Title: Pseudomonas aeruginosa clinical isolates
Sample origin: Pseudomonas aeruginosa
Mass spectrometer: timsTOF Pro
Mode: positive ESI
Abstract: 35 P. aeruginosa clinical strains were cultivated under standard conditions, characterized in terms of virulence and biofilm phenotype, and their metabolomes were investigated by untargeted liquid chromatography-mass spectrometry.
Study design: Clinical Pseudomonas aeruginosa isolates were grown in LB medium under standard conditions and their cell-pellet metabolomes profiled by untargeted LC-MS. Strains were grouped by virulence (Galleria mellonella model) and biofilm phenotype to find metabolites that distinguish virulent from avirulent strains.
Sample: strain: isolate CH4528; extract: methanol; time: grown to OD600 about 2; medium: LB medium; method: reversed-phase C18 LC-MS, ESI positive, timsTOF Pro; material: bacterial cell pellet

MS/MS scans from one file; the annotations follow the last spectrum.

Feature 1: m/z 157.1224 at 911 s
strong (>10%) at m/z 55.0545 [C4H7+ (loss of C5H10O2)], 69.0695 [C5H9+ (loss of C4H8O2)], 97.0656 [C6H9O+ (loss of C3H8O)], 97.1021 [C7H13+ (loss of C2H4O2)], 98.1035, 111.1170 [C8H15+ (loss of CH2O2)], 119.0750.
weak (<10%) at m/z 57.0702 [C4H9+ (loss of C5H8O2)], 59.0492 [C3H7O+ (loss of C6H10O)], 67.0531, 85.0653 [C5H9O+ (loss of C4H8O)], 88.9929, 93.0696 [C7H9+ (loss of C2H8O2)], 95.9619.
Feature 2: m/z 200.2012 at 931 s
strong (>10%) at m/z 57.0691 [C4H9+ (loss of C8H17NO)], 88.0761 [C4H10NO+ (loss of C8H16)], 200.2013 [C12H26NO+ (precursor)].
weak (<10%) at m/z 55.0537 [C4H7+ (loss of C8H19NO)], 57.0335 [C3H5O+ (loss of C9H21N)], 59.0358, 74.0598 [C3H8NO+ (loss of C9H18)], 83.0854 [C6H11+ (loss of C6H15NO)], 84.9575, 97.0655 [C6H9O+ (loss of C6H17N)], 102.0950, 103.1009, 116.1069 [C6H14NO+ (loss of C6H12)], 182.1949.
Feature 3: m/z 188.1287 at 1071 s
strong (>10%) at m/z 55.0541 [C4H7+ (loss of C5H11NO3)], 81.0691 [C6H9+ (loss of C3H9NO3)], 83.0513, 83.0858 [C6H11+ (loss of C3H7NO3)], 89.0372, 97.1016 [C7H13+ (loss of C2H5NO3)], 100.1131 [C6H14N+ (loss of C3H4O3)], 107.0854 [C8H11+ (loss of CH7NO3)], 115.0545, 117.0580, 125.0963 [C8H13O+ (loss of CH5NO2)], 128.9401, 169.0760, 171.0934.
Feature 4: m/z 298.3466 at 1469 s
strong (>10%) at m/z 58.0656 [C3H8N+], 64.9773, 74.0966 [C4H12N+], 298.3465 [C20H44N+ (precursor)].
weak (<10%) at m/z 72.0809 [C4H10N+], 75.0873, 167.0629, 184.8909, 221.9733.
Feature 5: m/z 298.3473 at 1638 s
strong (>10%) at m/z 72.0805 [C4H10N+], 74.0971 [C4H12N+], 85.1005 [C6H13+], 90.9763, 298.3470 [C20H44N+ (precursor)].
weak (<10%) at m/z 58.0646 [C3H8N+], 71.0843, 127.1125, 139.0726, 158.9655, 197.1132, 200.1441, 231.0996, 239.1143.
Feature 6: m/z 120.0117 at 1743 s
strong (>10%) at m/z 60.9739 [CHOS+ (loss of C2H5NO)], 60.9862, 62.9286, 68.9817, 72.0823, 72.9714, 78.9840 [CH3O2S+ (loss of C2H3N)], 80.9745, 88.9779, 88.9932, 91.0546.
weak (<10%) at m/z 65.0391, 72.9868, 97.0007.

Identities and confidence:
1 (157.1224): Composition C9H17O2+; not identified further. Confidence 0.92.
2 (200.2012): C12H26NO+; most likely C12H25NO as [M+H]+. No structure assigned.
Structure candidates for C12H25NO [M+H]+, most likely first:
Dodecanamide, CCCCCCCCCCCC(N)=O, p=47%
none of these, p=53%
3 (188.1287): Composition C9H18NO3+; not identified further.
4 (298.3466): Composition C20H44N+; not identified further. Class: Organonitrogen compounds.
5 (298.3473): Composition C20H44N+; not identified further. Class: Organonitrogen compounds.
6 (120.0117): Composition C3H6NO2S+; not identified further.
